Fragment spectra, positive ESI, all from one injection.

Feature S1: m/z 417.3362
106.052 17
109.101 11 C8H13+
113.062 11
119.086 19 C9H11+
133.064 46 C9H9O+
134.076 19
145.065 11 C10H9O+
145.102 13 C11H13+
147.117 12 C11H15+
161.133 24 C12H17+
163.071 10
164.068 11
176.147 9
189.173 13
209.154 10 C13H21O2+
243.219 9
255.208 18
257.225 24 C19H29+ (C8H16O3 lost)
258.233 10
277.882 10
290.214 11
312.250 32
397.311 18
398.318 10
399.324 100 C27H43O2+ (H2O lost)
400.332 28
415.276 17
415.315 14
Interpretation: Ion formula C27H45O3+; adduct and structure open. tR 417 s.
Possible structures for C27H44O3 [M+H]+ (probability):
Secalciferol, C=C1CCC(O)CC1=CC=C1CCCC2(C)C1CCC2C(C)CCC(O)C(C)(C)O (0.32)
Tacalcitol, C=C1C(=CC=C2CCCC3(C)C2CCC3C(C)CCC(O)C(C)C)CC(O)CC1O (0.20)
3alpha-Hydroxy-5beta-cholest-24-en-26-oic acid, CC(=CCCC(C)C1CCC2C3CCC4CC(O)CCC4(C)C3CCC12C)C(=O)O (0.05)
none of these (0.43)

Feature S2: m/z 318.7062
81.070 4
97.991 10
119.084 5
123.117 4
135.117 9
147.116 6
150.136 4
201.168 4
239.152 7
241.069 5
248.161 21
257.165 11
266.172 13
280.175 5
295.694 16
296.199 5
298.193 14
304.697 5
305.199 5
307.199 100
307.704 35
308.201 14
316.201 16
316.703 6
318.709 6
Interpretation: Not annotated. tR 419 s.

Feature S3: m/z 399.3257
95.087 5
107.085 6 C8H11+
119.085 3 C9H11+
133.100 5 C10H13+
149.133 9 C11H17+
161.133 5 C12H17+
163.148 7 C12H19+
171.120 4
173.133 3 C13H17+
175.148 5 C13H19+
177.163 3 C13H21+
191.139 2
199.150 3 C15H19+
201.164 3 C15H21+ (C12H22O2 lost)
203.181 6
205.160 3 C14H21O+ (C13H22O lost)
215.156 2
217.170 2
219.180 2
271.246 3
273.226 3
353.320 5 C26H41+ (CH2O2 lost)
363.304 4 C27H39+ (2 H2O lost)
381.313 10 C27H41O+ (H2O lost)
382.314 2
397.257 2
397.332 3
399.325 100 C27H43O2+ (precursor)
Interpretation: Ion formula C27H43O2+; adduct and structure open. tR 422 s.

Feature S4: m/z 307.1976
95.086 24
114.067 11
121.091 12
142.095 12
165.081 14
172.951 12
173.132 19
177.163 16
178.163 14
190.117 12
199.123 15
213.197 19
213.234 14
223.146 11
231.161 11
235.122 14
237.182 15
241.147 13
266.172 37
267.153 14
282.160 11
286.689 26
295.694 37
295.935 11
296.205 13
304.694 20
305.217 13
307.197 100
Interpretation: No confident match or formula. tR 423 s.

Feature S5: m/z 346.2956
81.071 41 C6H9+
93.070 22 C7H9+
95.085 29 C7H11+
109.102 32 C8H13+
123.115 20
132.083 15
133.102 20 C10H13+
137.131 22 C10H17+
147.115 25
153.127 15 C10H17O+ (C9H23NO3 lost)
159.129 25
161.136 20
165.127 16 C11H17O+ (C8H23NO3 lost)
187.132 24 C10H19O3+ (C9H21NO lost)
243.208 28
244.221 15
261.221 64 C18H29O+ (CH11NO3 lost)
262.227 22
279.231 100 C18H31O2+ (CH9NO2 lost)
280.249 17
282.268 17
284.289 18
293.248 34 C19H33O2+ (2 H2O + NH3 lost)
297.241 54 C18H33O3+ (CH7NO lost)
300.295 41
311.256 55 C19H35O3+ (H2O + NH3 lost)
329.266 26 C19H37O4+ (NH3 lost)
344.314 100
Interpretation: Ion C19H40NO4+, likely [M+NH4]+ of C19H36O4; structure open. tR 426 s.

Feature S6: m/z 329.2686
81.071 32 C6H9+
93.071 7
95.086 29 C7H11+
109.101 25 C8H13+
111.113 8
121.100 9 C9H13+
123.114 22
135.118 15 C10H15+ (C9H22O4 lost)
137.098 13
139.110 8
155.105 11
159.114 15
161.134 7
163.150 9
165.128 9 C11H17O+ (C8H20O3 lost)
173.120 10
179.146 10
187.131 11
261.221 30 C18H29O+ (CH8O3 lost)
262.229 10
279.232 100 C18H31O2+ (CH6O2 lost)
280.231 11
293.243 22
297.241 14 C18H33O3+ (CH4O lost)
310.312 11
311.258 20 C19H35O3+ (H2O lost)
312.256 10
329.269 21 C19H37O4+ (precursor)
Interpretation: Ion formula C19H37O4+; adduct and structure open. tR 427 s.

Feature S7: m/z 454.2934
98.985 5 H4O4P+
155.010 25 C3H8O5P+
173.020 6 C3H10O6P+
229.046 16 C6H14O7P+
282.282 9
313.274 93 C19H37O3+ (C2H8NO4P lost)
314.277 17
393.243 6 C19H38O6P+ (C2H7NO lost)
436.281 32 C21H43NO6P+ (H2O lost)
437.285 7
454.294 100 C21H45NO7P+ (precursor)
Interpretation: Lipid: LPE 16:0 (C21H44NO7P, [M+H]+). Branching and the place of the chain on the backbone are not determined. tR 433 s.

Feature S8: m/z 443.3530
95.084 11
107.089 10
109.101 16 C8H13+
121.103 10
123.121 8
137.133 9 C10H17+
147.119 14
149.132 25 C11H17+
163.146 16
177.161 40
189.161 8
191.187 10
201.162 9 C15H21+
203.152 8
203.175 12
249.183 23 C16H25O2+ (C13H22O lost)
273.222 13 C19H29O+ (C10H18O2 lost)
331.256 10
337.251 10
343.272 12
395.322 8
407.330 22 C29H43O+ (2 H2O lost)
423.317 14
425.340 100 C29H45O2+ (H2O lost)
426.351 21
441.293 13
441.338 32
443.349 48 C29H47O3+ (precursor)
Interpretation: Ion formula C29H47O3+; adduct and structure open. tR 433 s.

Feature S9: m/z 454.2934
95.085 6 C7H11+
98.984 13 H4O4P+
119.085 6 C9H11+
149.132 8 C11H17+
155.010 84 C3H8O5P+
163.148 7 C12H19+
173.021 27 C3H10O6P+
177.166 17
189.165 7 C14H21+
193.157 6
199.153 9
203.185 6
207.211 6 C15H27+
229.047 54 C6H14O7P+
282.284 7
313.275 91 C19H37O3+ (C2H8NO4P lost)
314.279 22
381.241 15 C18H38O6P+ (C3H7NO lost)
393.245 8
393.313 7
421.309 12
436.283 39 C21H43NO6P+ (H2O lost)
437.286 6
439.321 35
440.316 6
452.304 8
452.354 6
454.293 100 C21H45NO7P+ (precursor)
Interpretation: LPE 16:0, C21H44NO7P, [M+H]+; lysophosphatidylethanolamine by its class-specific fragments. tR 435 s.

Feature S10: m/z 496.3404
104.107 28 C5H14NO+
125.001 4
184.073 75 C5H15NO4P+
258.111 4
313.272 3 C19H37O3+ (C5H14NO4P lost)
439.314 4
457.333 4
476.305 3
478.333 5 C24H49NO6P+ (H2O lost)
496.340 100 C24H51NO7P+ (precursor)
Interpretation: [M+H]+ of LPC 16:0, C24H50NO7P (rule-based lipid annotation). The spectrum gives chain length, not branching or attachment site. tR 436 s.

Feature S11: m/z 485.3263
157.101 13 C12H13+
159.115 13
171.120 14
175.149 15 C13H19+
187.147 20 C14H19+
199.152 13
203.140 21
221.153 20 C14H21O2+
233.156 19
247.170 17 C16H23O2+
271.164 16
313.272 31 C19H37O3+ (C11H8O2 lost)
339.229 14 C23H31O2+ (C7H14O3 lost)
393.277 20 C27H37O2+ (C3H8O3 lost)
421.310 38 C29H41O2+ (CH2O2 + H2O lost)
422.309 15
423.325 18 C29H43O2+ (CH2O3 lost)
439.320 29 C29H43O3+ (CH2O2 lost)
440.323 13
443.363 17
444.353 24
449.309 40
467.315 100 C30H43O4+ (H2O lost)
468.320 26
482.293 14
483.312 16
483.352 19
485.333 30
Interpretation: Ion formula C30H45O5+; adduct and structure open. tR 436 s.

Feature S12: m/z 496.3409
104.107 26 C5H14NO+
125.000 7 C2H6O4P+
184.073 84 C5H15NO4P+
185.077 4
258.112 3
313.275 4 C19H37O3+ (C5H14NO4P lost)
478.330 4 C24H49NO6P+ (H2O lost)
496.340 100 C24H51NO7P+ (precursor)
Interpretation: [M+H]+ of LPC 16:0, C24H50NO7P (rule-based lipid annotation). tR 437 s.

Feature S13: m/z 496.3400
104.108 18 C5H14NO+
125.000 3 C2H6O4P+
184.073 44 C5H15NO4P+
185.076 2
478.327 4 C24H49NO6P+ (H2O lost)
496.340 100 C24H51NO7P+ (precursor)
Interpretation: Lipid: LPC 16:0 (C24H50NO7P, [M+H]+). tR 438 s.

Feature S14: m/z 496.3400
104.108 12 C5H14NO+
125.000 3 C2H6O4P+
184.073 38 C5H15NO4P+
185.076 3
455.352 3
478.331 3 C24H49NO6P+ (H2O lost)
496.340 100 C24H51NO7P+ (precursor)
Interpretation: LPC 16:0, C24H50NO7P, [M+H]+; lysophosphatidylcholine by its class-specific fragments. tR 439 s.

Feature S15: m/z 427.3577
95.086 14 C7H11+
109.101 12 C8H13+
115.037 11
119.086 19 C9H11+
121.099 28
133.101 31 C10H13+
145.102 11 C11H13+
147.118 12 C11H15+
149.132 13 C11H17+
159.117 21 C12H15+
161.131 22 C12H17+
173.132 18 C13H17+
175.149 30 C13H19+
177.166 16
187.148 22 C14H19+
189.165 44
193.159 31 C13H21O+
201.163 32 C15H21+
203.177 15
205.158 74 C14H21O+
207.172 37
215.180 20 C16H23+
219.172 31
221.191 23 C15H25O+
233.187 26
409.346 44 C29H45O+ (H2O lost)
425.342 24
427.357 100 C29H47O2+ (precursor)
Interpretation: Ion formula C29H47O2+; adduct and structure open. Likely class: Prenol lipids. tR 439 s.

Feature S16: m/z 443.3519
81.071 15 C6H9+
109.101 13 C8H13+
119.086 17 C9H11+
121.102 34 C9H13+
133.101 26 C10H13+
135.117 23 C10H15+
145.101 13 C11H13+
147.118 19 C11H15+
149.133 14 C11H17+
159.117 27 C12H15+
161.131 34 C12H17+
163.146 14
171.118 16
173.132 16 C13H17+
175.148 29 C13H19+
177.164 32 C13H21+
187.147 19 C14H19+
189.163 24 C14H21+
201.163 17 C15H21+
203.179 17 C15H23+
217.161 14
221.157 14
407.327 19
423.361 21
425.341 100 C29H45O2+ (H2O lost)
426.346 26
441.367 31
443.353 97 C29H47O3+ (precursor)
Interpretation: Ion formula C29H47O3+; adduct and structure open. tR 439 s.

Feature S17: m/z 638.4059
134.060 91 C8H8NO+
152.071 64 C8H10NO2+
153.074 7
165.093 4
187.149 4 C14H19+
205.157 7
469.328 4 C30H45O4+ (C8H11NO3 lost)
638.405 100 C38H56NO7+ (precursor)
Interpretation: Ion C38H56NO7+, likely [M+H]+ of C38H55NO7; structure open. tR 439 s.
Possible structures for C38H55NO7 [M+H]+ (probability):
CNc1ccccc1C(=O)OC1CC2(C)C(O)CC3(C)C(C(=O)CC4C5(C)CCC(O)C(C)(CO)C5CCC43C)C2CC1(C)C=O (0.44)
CNc1ccccc1C(=O)OC1CC2(C)C(O)CC3(C)C4(C)CCC5C(C)(CO)C(O)CCC5(C)C4CC4OC43C2CC1(C)C=O (0.18)
none of these (0.38)

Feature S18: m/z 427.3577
97.067 22
107.085 24 C8H11+
109.100 26 C8H13+
115.036 38
119.086 26 C9H11+
121.100 18 C9H13+
125.096 21 C8H13O+
133.102 37 C10H13+
135.116 34 C10H15+
147.117 38 C11H15+
149.134 22
159.116 23 C12H15+
161.133 54 C12H17+
175.149 34 C13H19+
177.162 37 C13H21+
189.164 46 C14H21+
193.159 44 C13H21O+
201.165 31 C15H21+
203.179 33 C15H23+
205.159 61 C14H21O+
207.175 41 C14H23O+
215.181 24 C16H23+
219.175 44 C15H23O+
221.188 16 C15H25O+
233.191 32 C16H25O+ (C13H22O lost)
409.345 96 C29H45O+ (H2O lost)
425.343 26
427.356 100 C29H47O2+ (precursor)
Interpretation: Ion formula C29H47O2+; adduct and structure open. tR 440 s.

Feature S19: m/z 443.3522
97.067 13
107.085 17 C8H11+
119.085 33 C9H11+
121.100 25 C9H13+
133.102 19 C10H13+
135.116 20 C10H15+
137.134 12 C10H17+
147.115 22
149.132 13 C11H17+
159.117 32 C12H15+
161.133 25 C12H17+
173.132 24 C13H17+
175.148 34 C13H19+
177.161 21
189.166 38
193.158 16 C13H21O+
199.148 25 C15H19+
201.164 20 C15H21+
203.175 16
217.161 15
231.175 17 C16H23O+
367.299 25 C26H39O+ (C3H8O2 lost)
407.329 21 C29H43O+ (2 H2O lost)
425.342 99 C29H45O2+ (H2O lost)
426.339 24
441.312 12
441.368 16
443.351 100 C29H47O3+ (precursor)
Interpretation: Ion formula C29H47O3+; adduct and structure open. tR 440 s.

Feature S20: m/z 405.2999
81.072 12
119.087 13 C9H11+
132.045 11
133.105 10
135.114 9
145.103 40
149.133 29 C11H17+
187.145 12
201.164 26 C15H21+
213.165 17 C16H21+ (C9H20O4 lost)
215.181 19
219.215 15
226.175 10
227.180 17 C17H23+ (C8H18O4 lost)
299.210 10
301.252 12 C21H33O+ (C4H8O3 lost)
309.258 48 C23H33+ (C2H8O4 lost)
311.262 10
337.250 19 C24H33O+ (CH8O3 lost)
355.261 71 C24H35O2+ (CH6O2 lost)
356.274 17
367.263 12
369.280 19 C25H37O2+ (2 H2O lost)
373.275 75 C24H37O3+ (CH4O lost)
381.229 18
387.293 12 C25H39O3+ (H2O lost)
403.257 9
405.298 100 C25H41O4+ (precursor)
Interpretation: Ion formula C25H41O4+; adduct and structure open. Likely class: Steroids and steroid derivatives. tR 440 s.

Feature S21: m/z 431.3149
121.099 5
147.118 9
157.101 9 C12H13+
159.117 7 C12H15+
161.132 7 C12H17+
169.102 4 C13H13+
173.133 4 C13H17+
185.134 4 C14H17+
187.144 3
197.129 3
211.150 3 C16H19+
238.176 3
253.194 30 C19H25+ (C8H18O4 lost)
254.196 8
255.211 18 C19H27+ (C8H16O4 lost)
271.206 49 C19H27O+ (C8H16O3 lost)
272.206 10
273.222 22 C19H29O+ (C8H14O3 lost)
337.202 5
355.213 6
355.250 5
356.221 4
357.281 3 C24H37O2+ (C3H6O2 lost)
413.306 33 C27H41O3+ (H2O lost)
414.310 15
415.321 9
429.262 10
431.314 100 C27H43O4+ (precursor)
Interpretation: Ion formula C27H43O4+; adduct and structure open. Likely class: Steroids and steroid derivatives. tR 447 s.

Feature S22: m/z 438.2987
123.118 1 C9H15+
133.102 1 C10H13+
139.111 1 C9H15O+
140.068 1
142.024 2
149.133 1 C11H17+
155.005 2
173.137 1
198.055 1
201.164 2 C15H21+
203.177 1
204.179 1
266.285 26 C18H36N+ (C3H9O6P lost)
267.289 7
284.293 9 C18H38NO+ (C3H7O5P lost)
285.296 2
364.263 5 C18H39NO4P+ (C3H6O2 lost)
395.255 2 C19H40O6P+ (C2H5N lost)
407.295 1
420.291 4
421.288 1
435.335 1
436.322 3
438.298 100 C21H45NO6P+ (precursor)
Interpretation: Ion C21H45NO6P+, likely [M+H]+ of C21H44NO6P; structure open. Likely class: Glycerophospholipids. tR 450 s.

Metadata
Species: Mus musculus
Mass spectrometer: maXis
Treatment: Streptococcus with PIC
Material: cecum
Title: CalTech murine model autism study
Tags: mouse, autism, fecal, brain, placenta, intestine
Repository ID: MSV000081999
